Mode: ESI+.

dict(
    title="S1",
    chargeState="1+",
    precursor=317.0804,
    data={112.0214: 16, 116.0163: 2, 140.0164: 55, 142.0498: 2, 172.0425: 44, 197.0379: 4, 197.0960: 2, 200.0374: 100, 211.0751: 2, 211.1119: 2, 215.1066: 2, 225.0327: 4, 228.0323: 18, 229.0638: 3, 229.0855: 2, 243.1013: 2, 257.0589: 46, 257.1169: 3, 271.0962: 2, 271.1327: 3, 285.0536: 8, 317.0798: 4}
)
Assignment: C12H17N2O6S+; most likely C12H16N2O6S as [M+H]+. No structure assigned. Class: Carboxylic acids and derivatives. RT 4.2 min.
Structure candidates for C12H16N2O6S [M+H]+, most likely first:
  COC(=O)CNC(=O)C1CSC2(C(=O)OC)CCC(=O)N12 (in silico), p=0.11
  none of these, p=0.89
Peak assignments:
  112.0214 = C5H6NS+
  140.0164 = C6H6NOS+
  172.0425 = C7H10NO2S+
  197.0379 = C8H9N2O2S+
  200.0374 = C8H10NO3S+
  225.0327 = C9H9N2O3S+
  228.0323 = C9H10NO4S+
  257.0589 = C10H13N2O4S+
  285.0536 = C11H13N2O5S+
  317.0798 = C12H17N2O6S+ (precursor)

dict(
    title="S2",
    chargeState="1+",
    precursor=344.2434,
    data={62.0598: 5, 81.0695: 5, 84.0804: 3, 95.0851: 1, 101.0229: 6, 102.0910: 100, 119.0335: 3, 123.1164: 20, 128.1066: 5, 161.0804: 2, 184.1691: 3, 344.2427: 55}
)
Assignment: C18H34NO5+; most likely C18H33NO5 as [M+H]+. No structure assigned. Class: Fatty Acyls. RT 4.3 min.
Structure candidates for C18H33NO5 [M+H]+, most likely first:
  CCCOC(=O)CCC(=O)OC1CC(C)(C)N(CCO)C(C)(C)C1 (in silico), p=0.07
  CC(C)OC(=O)CCC(=O)OC1CC(C)(C)N(CCO)C(C)(C)C1 (in silico), p=0.04
  none of these, p=0.89
Peak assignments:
  62.0598 = C2H8NO+
  81.0695 = C6H9+
  101.0229 = C4H5O3+
  102.0910 = C5H12NO+
  123.1164 = C9H15+
  128.1066 = C7H14NO+
  344.2427 = C18H34NO5+ (precursor)

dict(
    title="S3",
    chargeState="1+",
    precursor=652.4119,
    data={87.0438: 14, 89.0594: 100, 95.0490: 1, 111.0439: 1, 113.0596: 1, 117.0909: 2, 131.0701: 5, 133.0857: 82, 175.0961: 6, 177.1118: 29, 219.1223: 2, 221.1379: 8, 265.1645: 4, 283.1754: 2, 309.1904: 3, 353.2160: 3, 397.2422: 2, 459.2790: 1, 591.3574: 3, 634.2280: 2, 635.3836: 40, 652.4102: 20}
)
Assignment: Tentative: HO-PEG14-OH (C28H58O15, [M+NH4]+), OCCOCCOCCOCCOCCOCCOCCOCCOCCOCCOCCOCCOCCOCCO, or a close isomer. RT 4.3 min.
Peak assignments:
  87.0438 = C4H7O2+
  89.0594 = C4H9O2+
  117.0909 = C6H13O2+
  131.0701 = C6H11O3+
  133.0857 = C6H13O3+
  175.0961 = C8H15O4+
  177.1118 = C8H17O4+
  221.1379 = C10H21O5+
  353.2160 = C16H33O8+
  652.4102 = C28H62NO15+ (precursor)

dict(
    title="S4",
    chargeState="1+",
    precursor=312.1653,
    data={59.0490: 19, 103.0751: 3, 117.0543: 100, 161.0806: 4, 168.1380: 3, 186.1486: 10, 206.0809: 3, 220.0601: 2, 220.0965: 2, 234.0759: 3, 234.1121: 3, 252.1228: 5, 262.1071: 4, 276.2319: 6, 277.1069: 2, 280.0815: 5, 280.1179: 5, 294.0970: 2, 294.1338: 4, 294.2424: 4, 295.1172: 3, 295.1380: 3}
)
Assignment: C12H26NO8+; most likely C12H22O8 as [M+NH4]+. No structure assigned. RT 4.3 min.
Structure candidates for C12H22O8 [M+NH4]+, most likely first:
  COC(=O)COCCOCCOCCOCC(=O)OC, p=0.09
  CC(O)C(=O)OCCOCCOCCOC(=O)C(C)O, p=0.08
  O=C(O)CCOCCOCCOCCOCCC(=O)O, p=0.06
  COCC(=O)OCCOCCOCCOC(=O)COC, p=0.04
  none of these, p=0.73
Peak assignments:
  59.0490 = C3H7O+
  117.0543 = C5H9O3+
  161.0806 = C7H13O4+
  186.1486 = C10H20NO2+

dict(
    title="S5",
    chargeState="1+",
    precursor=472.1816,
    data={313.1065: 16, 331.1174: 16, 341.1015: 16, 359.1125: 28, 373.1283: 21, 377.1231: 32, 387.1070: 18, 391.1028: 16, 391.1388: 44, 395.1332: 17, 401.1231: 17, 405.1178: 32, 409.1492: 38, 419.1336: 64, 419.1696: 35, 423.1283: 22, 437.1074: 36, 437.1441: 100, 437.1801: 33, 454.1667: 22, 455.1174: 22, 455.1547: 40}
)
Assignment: C21H30NO11+; most likely C21H26O11 as [M+NH4]+. No structure assigned. RT 4.3 min.
Peak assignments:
  313.1065 = C18H17O5+
  331.1174 = C18H19O6+
  341.1015 = C19H17O6+
  359.1125 = C19H19O7+
  373.1283 = C20H21O7+
  377.1231 = C19H21O8+
  387.1070 = C20H19O8+
  391.1028 = C19H19O9+
  391.1388 = C20H23O8+
  395.1332 = C19H23O9+
  401.1231 = C21H21O8+
  405.1178 = C20H21O9+
  409.1492 = C20H25O9+
  419.1336 = C21H23O9+
  423.1283 = C20H23O10+
  437.1441 = C21H25O10+
  455.1547 = C21H27O11+

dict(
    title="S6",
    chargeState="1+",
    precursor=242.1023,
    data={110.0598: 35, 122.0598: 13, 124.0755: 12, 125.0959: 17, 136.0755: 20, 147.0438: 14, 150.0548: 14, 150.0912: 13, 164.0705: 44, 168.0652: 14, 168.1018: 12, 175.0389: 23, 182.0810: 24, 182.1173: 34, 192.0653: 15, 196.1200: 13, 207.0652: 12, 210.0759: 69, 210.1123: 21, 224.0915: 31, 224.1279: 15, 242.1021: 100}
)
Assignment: Ion formula C11H16NO5+; adduct and structure open. RT 4.4 min.
Peak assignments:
  110.0598 = C6H8NO+
  122.0598 = C7H8NO+
  124.0755 = C7H10NO+
  125.0959 = C8H13O+
  136.0755 = C8H10NO+
  147.0438 = C9H7O2+
  150.0548 = C8H8NO2+
  150.0912 = C9H12NO+
  164.0705 = C9H10NO2+
  168.0652 = C8H10NO3+
  168.1018 = C9H14NO2+
  175.0389 = C10H7O3+
  182.0810 = C9H12NO3+
  192.0653 = C10H10NO3+
  207.0652 = C11H11O4+
  210.0759 = C10H12NO4+
  224.0915 = C11H14NO4+
  242.1021 = C11H16NO5+ (precursor)

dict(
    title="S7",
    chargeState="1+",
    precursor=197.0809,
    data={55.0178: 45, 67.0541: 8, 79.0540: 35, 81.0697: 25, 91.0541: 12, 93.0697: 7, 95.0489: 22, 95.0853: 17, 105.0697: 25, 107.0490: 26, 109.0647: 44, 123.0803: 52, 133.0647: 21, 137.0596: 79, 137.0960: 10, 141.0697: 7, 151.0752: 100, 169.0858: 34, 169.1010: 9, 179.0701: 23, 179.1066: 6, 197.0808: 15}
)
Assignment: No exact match. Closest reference: a known compound, CC(C(=O)O)=C1CCC2(C)CCC(=O)C(C)C2C1=O ([M+H]+ 265.1434), shifted by -68.0626 (-C5H8). Likely C10H12O4, observed as [M+H]+. Treat the relationship as a lead only. RT 4.4 min.
Peak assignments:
  55.0178 = C3H3O+
  67.0541 = C5H7+
  79.0540 = C6H7+
  81.0697 = C6H9+
  91.0541 = C7H7+
  93.0697 = C7H9+
  95.0489 = C6H7O+
  95.0853 = C7H11+
  105.0697 = C8H9+
  107.0490 = C7H7O+
  109.0647 = C7H9O+
  123.0803 = C8H11O+
  133.0647 = C9H9O+
  137.0596 = C8H9O2+
  151.0752 = C9H11O2+
  169.0858 = C9H13O3+
  179.0701 = C10H11O3+
  197.0808 = C10H13O4+ (precursor)

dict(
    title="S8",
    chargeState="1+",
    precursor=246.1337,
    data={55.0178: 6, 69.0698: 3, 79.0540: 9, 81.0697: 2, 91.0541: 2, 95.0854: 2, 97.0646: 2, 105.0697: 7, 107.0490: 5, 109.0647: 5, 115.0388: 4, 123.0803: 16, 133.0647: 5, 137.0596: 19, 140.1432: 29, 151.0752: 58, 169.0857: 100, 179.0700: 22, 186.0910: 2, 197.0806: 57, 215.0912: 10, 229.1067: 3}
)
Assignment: Ion formula C11H20NO5+; adduct and structure open. RT 4.4 min.
Peak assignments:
  55.0178 = C3H3O+
  79.0540 = C6H7+
  105.0697 = C8H9+
  107.0490 = C7H7O+
  109.0647 = C7H9O+
  123.0803 = C8H11O+
  133.0647 = C9H9O+
  137.0596 = C8H9O2+
  151.0752 = C9H11O2+
  169.0857 = C9H13O3+
  179.0700 = C10H11O3+
  197.0806 = C10H13O4+
  215.0912 = C10H15O5+

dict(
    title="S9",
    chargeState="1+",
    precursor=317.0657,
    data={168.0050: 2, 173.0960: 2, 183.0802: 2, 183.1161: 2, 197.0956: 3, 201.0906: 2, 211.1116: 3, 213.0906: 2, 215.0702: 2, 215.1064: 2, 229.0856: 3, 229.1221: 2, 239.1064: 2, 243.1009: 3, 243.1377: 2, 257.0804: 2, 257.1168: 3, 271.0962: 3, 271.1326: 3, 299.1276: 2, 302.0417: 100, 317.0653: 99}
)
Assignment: Ion formula C16H13O7+; adduct and structure open. RT 4.4 min.
Peak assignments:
  302.0417 = C15H10O7+•
  317.0653 = C16H13O7+ (precursor)

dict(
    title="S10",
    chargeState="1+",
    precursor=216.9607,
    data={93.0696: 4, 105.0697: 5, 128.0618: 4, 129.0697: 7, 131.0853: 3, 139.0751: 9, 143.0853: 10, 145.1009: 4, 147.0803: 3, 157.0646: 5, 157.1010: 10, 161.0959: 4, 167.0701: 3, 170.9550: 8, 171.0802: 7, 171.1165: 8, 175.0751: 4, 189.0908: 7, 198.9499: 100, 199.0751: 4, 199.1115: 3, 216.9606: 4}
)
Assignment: C6H6BrN2O2+; most likely C6H5BrN2O2 as [M+H]+. No structure assigned. RT 4.4 min.
Structure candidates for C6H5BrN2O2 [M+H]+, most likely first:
  2-amino-5-bromopyridine-3-carboxylic acid, Nc1ncc(Br)cc1C(=O)O, p=0.34
  none of these, p=0.66
Peak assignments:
  170.9550 = C5H4BrN2+
  198.9499 = C6H4BrN2O+
  216.9606 = C6H6BrN2O2+ (precursor)

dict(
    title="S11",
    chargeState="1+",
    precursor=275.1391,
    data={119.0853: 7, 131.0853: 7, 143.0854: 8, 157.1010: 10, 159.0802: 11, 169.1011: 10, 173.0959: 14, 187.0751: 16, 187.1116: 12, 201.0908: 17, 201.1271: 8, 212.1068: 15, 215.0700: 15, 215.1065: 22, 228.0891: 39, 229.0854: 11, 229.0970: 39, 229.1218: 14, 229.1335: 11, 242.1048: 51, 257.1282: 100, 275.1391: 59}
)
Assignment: C15H19N2O3+; most likely C15H18N2O3 as [M+H]+. No structure assigned. RT 4.4 min.
Peak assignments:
  119.0853 = C9H11+
  131.0853 = C10H11+
  143.0854 = C11H11+
  157.1010 = C12H13+
  159.0802 = C11H11O+
  169.1011 = C13H13+
  173.0959 = C12H13O+
  187.0751 = C12H11O2+
  187.1116 = C13H15O+
  201.0908 = C13H13O2+
  201.1271 = C14H17O+
  212.1068 = C14H14NO+
  215.0700 = C13H11O3+
  215.1065 = C14H15O2+
  228.0891 = C13H12N2O2+•
  229.0854 = C14H13O3+
  229.0970 = C13H13N2O2+
  229.1335 = C14H17N2O+
  242.1048 = C14H14N2O2+•
  257.1282 = C15H17N2O2+
  275.1391 = C15H19N2O3+ (precursor)

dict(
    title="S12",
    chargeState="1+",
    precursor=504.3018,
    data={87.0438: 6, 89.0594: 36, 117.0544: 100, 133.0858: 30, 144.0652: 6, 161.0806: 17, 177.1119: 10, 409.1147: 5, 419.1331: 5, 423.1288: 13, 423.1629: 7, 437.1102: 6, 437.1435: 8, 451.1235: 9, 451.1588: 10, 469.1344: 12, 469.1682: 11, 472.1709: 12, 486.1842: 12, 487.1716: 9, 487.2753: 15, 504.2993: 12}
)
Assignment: Ion formula C21H46NO12+; adduct and structure open. RT 4.4 min.
Peak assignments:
  87.0438 = C4H7O2+
  89.0594 = C4H9O2+
  117.0544 = C5H9O3+
  133.0858 = C6H13O3+
  161.0806 = C7H13O4+
  177.1119 = C8H17O4+
  487.2753 = C21H43O12+
  504.2993 = C21H46NO12+ (precursor)

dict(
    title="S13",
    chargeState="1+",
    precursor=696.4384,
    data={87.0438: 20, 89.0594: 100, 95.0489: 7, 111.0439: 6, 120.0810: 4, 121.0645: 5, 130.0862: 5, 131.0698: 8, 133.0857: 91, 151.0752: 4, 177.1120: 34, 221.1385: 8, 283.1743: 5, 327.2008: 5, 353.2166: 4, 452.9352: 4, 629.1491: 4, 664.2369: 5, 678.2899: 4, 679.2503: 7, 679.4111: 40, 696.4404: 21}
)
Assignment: Ion formula C30H66NO16+; adduct and structure open. Class: Organooxygen compounds. RT 4.4 min.
Peak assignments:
  87.0438 = C4H7O2+
  89.0594 = C4H9O2+
  95.0489 = C6H7O+
  111.0439 = C6H7O2+
  121.0645 = C8H9O+
  131.0698 = C6H11O3+
  133.0857 = C6H13O3+
  151.0752 = C9H11O2+
  177.1120 = C8H17O4+
  221.1385 = C10H21O5+
  283.1743 = C12H27O7+
  327.2008 = C14H31O8+
  679.4111 = C30H63O16+
  696.4404 = C30H66NO16+ (precursor)

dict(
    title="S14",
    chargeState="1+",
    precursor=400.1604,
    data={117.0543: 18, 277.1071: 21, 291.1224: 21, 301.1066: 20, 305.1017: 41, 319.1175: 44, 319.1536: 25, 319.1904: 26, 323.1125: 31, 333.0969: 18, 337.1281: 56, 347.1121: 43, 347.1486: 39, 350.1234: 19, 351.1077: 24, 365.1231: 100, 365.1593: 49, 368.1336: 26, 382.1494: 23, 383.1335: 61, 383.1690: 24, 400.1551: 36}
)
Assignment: Ion formula C18H26NO9+; adduct and structure open. RT 4.5 min.
Peak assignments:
  117.0543 = C5H9O3+
  277.1071 = C15H17O5+
  291.1224 = C16H19O5+
  301.1066 = C17H17O5+
  305.1017 = C16H17O6+
  319.1175 = C17H19O6+
  323.1125 = C16H19O7+
  333.0969 = C17H17O7+
  337.1281 = C17H21O7+
  347.1121 = C18H19O7+
  350.1234 = C17H20NO7+
  351.1077 = C17H19O8+
  365.1231 = C18H21O8+
  368.1336 = C17H22NO8+
  382.1494 = C18H24NO8+
  383.1335 = C18H23O9+
  400.1551 = C18H26NO9+ (precursor)

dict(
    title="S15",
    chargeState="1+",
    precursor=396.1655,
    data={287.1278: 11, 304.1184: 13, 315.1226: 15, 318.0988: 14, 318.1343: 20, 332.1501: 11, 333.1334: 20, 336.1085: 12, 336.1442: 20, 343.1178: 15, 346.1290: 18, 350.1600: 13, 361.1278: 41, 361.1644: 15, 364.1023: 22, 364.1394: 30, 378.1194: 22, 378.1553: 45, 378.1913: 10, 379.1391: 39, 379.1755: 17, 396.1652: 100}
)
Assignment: Ion formula C19H26NO8+; adduct and structure open. RT 4.5 min.
Peak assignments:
  287.1278 = C17H19O4+
  304.1184 = C16H18NO5+
  315.1226 = C18H19O5+
  333.1334 = C18H21O6+
  336.1442 = C17H22NO6+
  343.1178 = C19H19O6+
  350.1600 = C18H24NO6+
  361.1278 = C19H21O7+
  364.1394 = C18H22NO7+
  378.1553 = C19H24NO7+
  379.1391 = C19H23O8+
  396.1652 = C19H26NO8+ (precursor)

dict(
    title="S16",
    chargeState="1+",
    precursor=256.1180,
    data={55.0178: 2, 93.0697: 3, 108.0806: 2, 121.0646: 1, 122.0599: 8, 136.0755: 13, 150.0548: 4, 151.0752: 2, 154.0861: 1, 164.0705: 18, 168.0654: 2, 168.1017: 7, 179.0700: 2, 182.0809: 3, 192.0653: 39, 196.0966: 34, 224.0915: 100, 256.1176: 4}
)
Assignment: Ion formula C12H18NO5+; adduct and structure open. RT 4.5 min.
Peak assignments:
  122.0599 = C7H8NO+
  136.0755 = C8H10NO+
  150.0548 = C8H8NO2+
  164.0705 = C9H10NO2+
  168.1017 = C9H14NO2+
  192.0653 = C10H10NO3+
  196.0966 = C10H14NO3+
  224.0915 = C11H14NO4+
  256.1176 = C12H18NO5+ (precursor)

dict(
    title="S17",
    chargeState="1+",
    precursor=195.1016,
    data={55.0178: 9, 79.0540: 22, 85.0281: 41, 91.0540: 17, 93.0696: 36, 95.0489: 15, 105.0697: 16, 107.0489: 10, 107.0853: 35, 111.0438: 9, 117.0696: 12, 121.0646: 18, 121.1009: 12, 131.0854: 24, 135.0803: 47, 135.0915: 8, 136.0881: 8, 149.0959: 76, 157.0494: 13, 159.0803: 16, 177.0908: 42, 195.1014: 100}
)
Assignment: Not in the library, but it fragments like Dihydroactinidiolide (CC1(C)CCCC2(C)OC(=O)C=C12) offset by +13.9793 = +O -H2. That gives C11H14O3 ([M+H]+). Treat the relationship as a lead only. RT 4.5 min.
Peak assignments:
  55.0178 = C3H3O+
  79.0540 = C6H7+
  91.0540 = C7H7+
  93.0696 = C7H9+
  95.0489 = C6H7O+
  105.0697 = C8H9+
  107.0489 = C7H7O+
  107.0853 = C8H11+
  111.0438 = C6H7O2+
  117.0696 = C9H9+
  121.0646 = C8H9O+
  121.1009 = C9H13+
  135.0803 = C9H11O+
  149.0959 = C10H13O+
  159.0803 = C11H11O+
  177.0908 = C11H13O2+
  195.1014 = C11H15O3+ (precursor)

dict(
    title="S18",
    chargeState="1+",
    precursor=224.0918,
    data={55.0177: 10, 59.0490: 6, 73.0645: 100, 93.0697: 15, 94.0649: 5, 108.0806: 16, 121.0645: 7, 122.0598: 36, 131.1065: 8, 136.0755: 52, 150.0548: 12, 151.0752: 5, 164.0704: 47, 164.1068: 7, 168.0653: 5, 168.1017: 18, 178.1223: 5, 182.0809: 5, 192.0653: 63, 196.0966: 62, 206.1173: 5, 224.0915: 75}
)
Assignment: Ion formula C11H14NO4+; adduct and structure open. RT 4.5 min.
Peak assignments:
  55.0177 = C3H3O+
  59.0490 = C3H7O+
  73.0645 = C4H9O+
  93.0697 = C7H9+
  94.0649 = C6H8N+
  108.0806 = C7H10N+
  121.0645 = C8H9O+
  122.0598 = C7H8NO+
  136.0755 = C8H10NO+
  150.0548 = C8H8NO2+
  151.0752 = C9H11O2+
  164.0704 = C9H10NO2+
  168.0653 = C8H10NO3+
  168.1017 = C9H14NO2+
  182.0809 = C9H12NO3+
  192.0653 = C10H10NO3+
  196.0966 = C10H14NO3+
  224.0915 = C11H14NO4+ (precursor)

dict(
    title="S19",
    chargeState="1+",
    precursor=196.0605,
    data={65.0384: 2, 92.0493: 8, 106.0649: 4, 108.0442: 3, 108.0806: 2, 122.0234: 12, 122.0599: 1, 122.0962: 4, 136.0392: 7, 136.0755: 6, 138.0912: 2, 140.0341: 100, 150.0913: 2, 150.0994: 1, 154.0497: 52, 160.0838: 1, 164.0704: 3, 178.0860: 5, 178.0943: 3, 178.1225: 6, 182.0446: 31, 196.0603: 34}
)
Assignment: C9H10NO4+; most likely C9H9NO4 as [M+H]+. No structure assigned. Class: Pyridines and derivatives. RT 4.5 min.
Structure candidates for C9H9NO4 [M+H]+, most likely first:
  COC(=O)c1cccc(C(=O)OC)n1, p=0.20
  none of these, p=0.80
Peak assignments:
  92.0493 = C6H6N+
  106.0649 = C7H8N+
  122.0234 = C6H4NO2+
  136.0392 = C7H6NO2+
  140.0341 = C6H6NO3+
  154.0497 = C7H8NO3+
  182.0446 = C8H8NO4+
  196.0603 = C9H10NO4+ (precursor)

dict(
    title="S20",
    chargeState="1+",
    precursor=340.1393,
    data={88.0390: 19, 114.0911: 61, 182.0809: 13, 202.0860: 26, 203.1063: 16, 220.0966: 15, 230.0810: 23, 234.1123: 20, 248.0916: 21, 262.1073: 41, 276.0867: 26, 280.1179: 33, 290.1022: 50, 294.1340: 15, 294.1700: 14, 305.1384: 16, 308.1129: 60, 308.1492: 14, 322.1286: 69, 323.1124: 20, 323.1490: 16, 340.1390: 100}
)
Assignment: C16H22NO7+; most likely C16H21NO7 as [M+H]+. No structure assigned. RT 4.5 min.
Peak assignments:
  88.0390 = C3H6NO2+
  114.0911 = C6H12NO+
  182.0809 = C9H12NO3+
  202.0860 = C12H12NO2+
  203.1063 = C13H15O2+
  220.0966 = C12H14NO3+
  230.0810 = C13H12NO3+
  234.1123 = C13H16NO3+
  248.0916 = C13H14NO4+
  262.1073 = C14H16NO4+
  276.0867 = C14H14NO5+
  280.1179 = C14H18NO5+
  290.1022 = C15H16NO5+
  294.1340 = C15H20NO5+
  308.1129 = C15H18NO6+
  322.1286 = C16H20NO6+
  323.1124 = C16H19O7+
  340.1390 = C16H22NO7+ (precursor)

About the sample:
Acquired on: Orbitrap Fusion Lumos
Material: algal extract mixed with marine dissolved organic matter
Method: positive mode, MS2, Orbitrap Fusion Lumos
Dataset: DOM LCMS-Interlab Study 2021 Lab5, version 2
